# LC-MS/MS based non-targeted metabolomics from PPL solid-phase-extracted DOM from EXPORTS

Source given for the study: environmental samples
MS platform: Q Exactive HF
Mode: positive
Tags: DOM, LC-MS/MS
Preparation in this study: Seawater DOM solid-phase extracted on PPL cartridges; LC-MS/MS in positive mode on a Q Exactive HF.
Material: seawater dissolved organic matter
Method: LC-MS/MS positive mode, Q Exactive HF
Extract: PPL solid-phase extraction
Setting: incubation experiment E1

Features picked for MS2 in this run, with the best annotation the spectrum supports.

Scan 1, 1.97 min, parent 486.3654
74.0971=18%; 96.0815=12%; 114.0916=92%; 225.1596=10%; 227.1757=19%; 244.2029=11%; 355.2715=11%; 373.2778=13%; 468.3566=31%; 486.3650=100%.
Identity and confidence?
Likely formula C24H47N5O5 ([M+H]+, ion C24H48N5O5+).
Annotated peaks: 74.0971 C4H12N+; 96.0815 C6H10N+; 114.0916 C6H12NO+; 227.1757 C12H23N2O2+; 244.2029 C12H26N3O2+; 355.2715 C18H35N4O3+; 468.3566 C24H46N5O4+; 486.3650 C24H48N5O5+ precursor

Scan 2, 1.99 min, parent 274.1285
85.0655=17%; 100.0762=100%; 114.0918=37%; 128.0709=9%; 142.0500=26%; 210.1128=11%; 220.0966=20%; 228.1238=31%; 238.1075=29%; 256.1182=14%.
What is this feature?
Likely formula C12H19NO6 ([M+H]+, ion C12H20NO6+).
Annotated peaks: 85.0655 C5H9O+; 100.0762 C5H10NO+; 114.0918 C6H12NO+; 128.0709 C6H10NO2+; 142.0500 C6H8NO3+; 210.1128 C11H16NO3+; 220.0966 C12H14NO3+; 228.1238 C11H18NO4+; 238.1075 C12H16NO4+; 256.1182 C12H18NO5+

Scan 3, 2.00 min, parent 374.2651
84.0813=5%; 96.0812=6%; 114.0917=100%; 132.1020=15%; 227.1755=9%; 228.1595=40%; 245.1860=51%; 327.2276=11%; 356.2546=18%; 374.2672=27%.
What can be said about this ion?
Likely formula C18H35N3O5 ([M+H]+, ion C18H36N3O5+).
Annotated peaks: 84.0813 C5H10N+; 96.0812 C6H10N+; 114.0917 C6H12NO+; 132.1020 C6H14NO2+; 227.1755 C12H23N2O2+; 228.1595 C12H22NO3+; 245.1860 C12H25N2O3+; 374.2672 C18H36N3O5+ precursor

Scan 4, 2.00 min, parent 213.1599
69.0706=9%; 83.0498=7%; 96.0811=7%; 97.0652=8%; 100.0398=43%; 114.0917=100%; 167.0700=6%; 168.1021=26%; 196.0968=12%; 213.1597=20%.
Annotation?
Ion formula C11H21N2O2+; adduct and structure open.
Annotated peaks: 69.0706 C5H9+; 83.0498 C5H7O+; 96.0811 C6H10N+; 97.0652 C6H9O+; 100.0398 C4H6NO2+; 114.0917 C6H12NO+; 168.1021 C9H14NO2+; 213.1597 C11H21N2O2+ precursor

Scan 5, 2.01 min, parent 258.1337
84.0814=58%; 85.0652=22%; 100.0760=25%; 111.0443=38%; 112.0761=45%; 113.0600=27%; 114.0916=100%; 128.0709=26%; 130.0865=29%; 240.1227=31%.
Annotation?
Ion formula C12H20NO5+; adduct and structure open.
Annotated peaks: 84.0814 C5H10N+; 85.0652 C5H9O+; 100.0760 C5H10NO+; 111.0443 C6H7O2+; 112.0761 C6H10NO+; 113.0600 C6H9O2+; 114.0916 C6H12NO+; 128.0709 C6H10NO2+; 130.0865 C6H12NO2+

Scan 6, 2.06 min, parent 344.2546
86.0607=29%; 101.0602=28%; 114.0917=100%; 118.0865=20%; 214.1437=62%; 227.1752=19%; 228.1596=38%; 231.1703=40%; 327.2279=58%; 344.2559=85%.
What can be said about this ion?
Likely formula C17H33N3O4 ([M+H]+, ion C17H34N3O4+).
Annotated peaks: 86.0607 C4H8NO+; 101.0602 C5H9O2+; 114.0917 C6H12NO+; 118.0865 C5H12NO2+; 214.1437 C11H20NO3+; 227.1752 C12H23N2O2+; 228.1596 C12H22NO3+; 231.1703 C11H23N2O3+; 344.2559 C17H34N3O4+ precursor
Candidates for C17H33N3O4 [M+H]+, with the chance of each: NCCCCCC(=O)NCCCCCC(=O)NCCCCC(=O)O (in silico) 0.14; CC(C)C(NC(=O)CCCCCNC(=O)CCCCCN)C(=O)O (in silico) 0.03; other 0.83

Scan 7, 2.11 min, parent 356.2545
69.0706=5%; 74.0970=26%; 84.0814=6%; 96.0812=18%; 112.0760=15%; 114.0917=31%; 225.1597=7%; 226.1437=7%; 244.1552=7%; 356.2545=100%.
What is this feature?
Ion formula C18H34N3O4+; adduct and structure open.
Annotated peaks: 69.0706 C5H9+; 74.0970 C4H12N+; 84.0814 C5H10N+; 96.0812 C6H10N+; 112.0760 C6H10NO+; 114.0917 C6H12NO+; 225.1597 C12H21N2O2+; 226.1437 C12H20NO3+; 244.1552 C12H22NO4+; 356.2545 C18H34N3O4+ precursor

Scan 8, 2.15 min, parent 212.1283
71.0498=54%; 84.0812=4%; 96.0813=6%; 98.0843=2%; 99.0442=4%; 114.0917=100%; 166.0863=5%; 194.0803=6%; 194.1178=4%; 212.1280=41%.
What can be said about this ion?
Ion formula C11H18NO3+; adduct and structure open.
Annotated peaks: 71.0498 C4H7O+; 96.0813 C6H10N+; 114.0917 C6H12NO+; 166.0863 C9H12NO2+; 212.1280 C11H18NO3+ precursor
